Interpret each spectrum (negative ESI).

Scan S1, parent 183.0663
112.9615,130  118.9684,49  135.9710,185  139.0764,1000(C8H11O2- (loss of CO2))  140.0802,40
183.0663,816(precursor)
What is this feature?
Likely formula C9H12O4 ([M-H]-, ion C9H11O4-). RT = 126 s CE 30.

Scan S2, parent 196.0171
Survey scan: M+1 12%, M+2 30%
70.9461,49  72.9432,44  124.0405,48(C6H6NO2- (loss of C3HCl))  125.0164,1000(C7H6Cl- (loss of C2HNO2))  151.0512,40
152.0270,388(C8H7ClN- (loss of CO2))  196.0154,84(precursor)
Identity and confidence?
Likely formula C9H8ClNO2 ([M-H]-, ion C9H7ClNO2-). RT = 124 s CE 30.
Structure candidates for C9H8ClNO2 [M-H]-, most likely first: 3-(4-chlorophenyl)-2-iminopropanoic acid, N=C(Cc1ccc(Cl)cc1)C(=O)O, p=0.11; O=C(O)C=NCc1ccc(Cl)cc1 (in silico), p=0.10; something else, p=0.79

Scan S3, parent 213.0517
59.0138,271(C2H3O2- (loss of C6H6N2O3))  75.0089,96(C2H3O3- (loss of C6H6N2O2))  85.0405,195(C3H5N2O- (loss of C5H4O4))  98.0245,129(C4H4NO2- (loss of C4H5NO3))  108.0454,132(C6H6NO- (loss of C2H3NO4))
113.0358,104(C4H5N2O2- (loss of C4H4O3))  123.0563,316(C6H7N2O- (loss of C2H2O4))  124.0402,188(C6H6NO2- (loss of C2H3NO3))  141.0114,105  141.0669,163(C6H9N2O2- (loss of C2O3))
151.0512,1000(C7H7N2O2- (loss of CH2O3))  169.0621,205(C7H9N2O3- (loss of CO2))  169.0873,92  195.0410,583(C8H7N2O4- (loss of H2O))  195.9860,96
202.0788,759  203.0862,369  213.0491,138(precursor)
What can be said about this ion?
Composition C8H9N2O5-; not identified further. RT = 124 s CE 30.

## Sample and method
MS platform: Thermo Orbitrap Exploris 120
Run type: pooled QC
Run details: chromatography: HILIC; ACQUITY UPLC BEH Amide (150 x 2.1 mm, 1.7 μm); material: Tumor cells
Dataset: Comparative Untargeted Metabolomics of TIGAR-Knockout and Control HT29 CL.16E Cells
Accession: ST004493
